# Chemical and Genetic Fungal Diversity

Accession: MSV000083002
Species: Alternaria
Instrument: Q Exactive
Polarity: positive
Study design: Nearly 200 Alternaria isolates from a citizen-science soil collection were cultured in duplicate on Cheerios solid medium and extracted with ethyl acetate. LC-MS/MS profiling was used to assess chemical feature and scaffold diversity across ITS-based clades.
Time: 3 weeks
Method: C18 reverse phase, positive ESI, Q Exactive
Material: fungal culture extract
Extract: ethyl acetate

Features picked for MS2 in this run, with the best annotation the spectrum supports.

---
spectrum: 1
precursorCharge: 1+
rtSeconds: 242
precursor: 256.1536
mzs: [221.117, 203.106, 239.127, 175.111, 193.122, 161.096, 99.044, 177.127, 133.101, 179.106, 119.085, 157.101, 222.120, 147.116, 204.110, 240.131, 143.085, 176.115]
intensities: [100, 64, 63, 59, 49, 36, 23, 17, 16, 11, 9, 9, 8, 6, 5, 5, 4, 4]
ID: Likely formula C13H18O4 ([M+NH4]+, ion C13H22NO4+). Estimated probability 0.99.
Assigned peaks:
- 99.044 C5H7O2+
- 119.085 C9H11+
- 133.101 C10H13+
- 147.116 C11H15+
- 157.101 C12H13+ (loss of CH9NO4)
- 161.096 C11H13O+ (loss of C2H9NO3)
- 175.111 C12H15O+ (loss of CH7NO3)
- 177.127 C12H17O+ (loss of CH5NO3)
- 179.106 C11H15O2+ (loss of C2H7NO2)
- 193.122 C12H17O2+ (loss of CH5NO2)
- 203.106 C13H15O2+ (loss of 2 H2O + NH3)
- 221.117 C13H17O3+ (loss of H2O + NH3)
- 239.127 C13H19O4+ (loss of NH3)
Ranked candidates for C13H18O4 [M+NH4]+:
- 6% CC12CCC(O)(CC=CC3CC(=O)OC3C1)O2
- 5% CC12CCC(=O)C(CCC(=O)O)C1CCC2=O
- 89% none of these

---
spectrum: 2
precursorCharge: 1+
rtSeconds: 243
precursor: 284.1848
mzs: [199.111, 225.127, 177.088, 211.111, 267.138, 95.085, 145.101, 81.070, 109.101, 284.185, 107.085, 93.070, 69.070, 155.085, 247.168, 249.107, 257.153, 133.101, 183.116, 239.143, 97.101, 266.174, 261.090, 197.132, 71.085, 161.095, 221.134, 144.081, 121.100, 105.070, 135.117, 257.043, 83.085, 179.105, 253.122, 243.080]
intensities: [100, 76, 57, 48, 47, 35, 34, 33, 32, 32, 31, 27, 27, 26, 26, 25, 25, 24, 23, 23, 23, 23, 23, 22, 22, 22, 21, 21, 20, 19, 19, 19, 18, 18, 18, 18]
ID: Composition C15H26NO4+; not identified further. Estimated probability 0.96.
Assigned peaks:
- 69.070 C5H9+
- 71.085 C5H11+
- 81.070 C6H9+
- 83.085 C6H11+
- 93.070 C7H9+
- 95.085 C7H11+
- 97.101 C7H13+
- 105.070 C8H9+
- 107.085 C8H11+
- 109.101 C8H13+
- 133.101 C10H13+
- 135.117 C10H15+
- 145.101 C11H13+
- 155.085 C12H11+
- 183.116 C14H15+
- 199.111 C14H15O+ (loss of CH11NO3)
- 266.174 C15H24NO3+ (loss of H2O)
- 284.185 C15H26NO4+ (precursor)

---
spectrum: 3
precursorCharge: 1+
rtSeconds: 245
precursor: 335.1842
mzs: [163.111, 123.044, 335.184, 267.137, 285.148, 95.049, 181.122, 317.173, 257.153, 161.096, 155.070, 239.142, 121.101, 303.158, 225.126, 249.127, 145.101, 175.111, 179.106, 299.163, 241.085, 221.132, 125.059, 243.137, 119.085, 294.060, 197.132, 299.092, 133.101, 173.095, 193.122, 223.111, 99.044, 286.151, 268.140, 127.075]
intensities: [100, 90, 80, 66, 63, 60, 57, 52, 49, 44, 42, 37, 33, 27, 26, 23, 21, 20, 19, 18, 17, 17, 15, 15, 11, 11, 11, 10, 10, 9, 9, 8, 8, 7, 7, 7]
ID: Composition C19H27O5+; not identified further. Estimated probability 1.00.
Assigned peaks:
- 95.049 C6H7O+
- 99.044 C5H7O2+
- 119.085 C9H11+
- 123.044 C7H7O2+
- 125.059 C7H9O2+
- 127.075 C7H11O2+
- 133.101 C10H13+
- 145.101 C11H13+
- 155.070 C8H11O3+
- 161.096 C11H13O+
- 163.111 C11H15O+
- 173.095 C12H13O+
- 175.111 C12H15O+
- 179.106 C11H15O2+
- 181.122 C11H17O2+
- 193.122 C12H17O2+
- 197.132 C15H17+
- 221.132 C17H17+
- 223.111 C16H15O+
- 225.126 C16H17O+
- 239.142 C17H19O+ (loss of C2H8O4)
- 243.137 C16H19O2+ (loss of C3H8O3)
- 249.127 C18H17O+ (loss of CH10O4)
- 257.153 C17H21O2+ (loss of C2H6O3)
- 267.137 C18H19O2+ (loss of CH8O3)
- 285.148 C18H21O3+ (loss of CH6O2)
- 299.163 C19H23O3+ (loss of 2 H2O)
- 303.158 C18H23O4+ (loss of CH4O)
- 317.173 C19H25O4+ (loss of H2O)
- 335.184 C19H27O5+ (precursor)

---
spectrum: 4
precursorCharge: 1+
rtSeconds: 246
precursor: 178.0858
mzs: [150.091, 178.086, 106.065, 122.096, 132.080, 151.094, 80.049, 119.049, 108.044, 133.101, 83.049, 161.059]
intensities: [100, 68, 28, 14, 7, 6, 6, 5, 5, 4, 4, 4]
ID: Level 3: related to the [M+H]+ ion of 6-Amino-2H-chromen-2-one, Nc1ccc2oc(=O)ccc2c1, with +CH4 (+16.0313 Da). Likely C10H11NO2, observed as [M+H]+. The formula is firmer than the structure.
Assigned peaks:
- 106.065 C7H8N+ (loss of C3H4O2)
- 122.096 C8H12N+ (loss of C2O2)
- 132.080 C9H10N+ (loss of CH2O2)
- 150.091 C9H12NO+ (loss of CO)
- 178.086 C10H12NO2+ (precursor)

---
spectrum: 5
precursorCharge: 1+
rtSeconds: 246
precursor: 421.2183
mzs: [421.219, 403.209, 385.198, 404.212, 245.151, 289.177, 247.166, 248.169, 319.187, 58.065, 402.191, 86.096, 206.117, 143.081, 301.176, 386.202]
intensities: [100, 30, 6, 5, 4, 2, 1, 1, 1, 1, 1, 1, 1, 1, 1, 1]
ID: Likely formula C21H34O7 ([M+Na]+, ion C21H34NaO7+). Estimated probability 0.93.
Assigned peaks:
- 245.151 C14H22NaO2+
- 247.166 C14H24NaO2+
- 289.177 C16H26NaO3+
- 319.187 C17H28NaO4+
- 403.209 C21H32NaO6+ (loss of H2O)
- 421.219 C21H34NaO7+ (precursor)
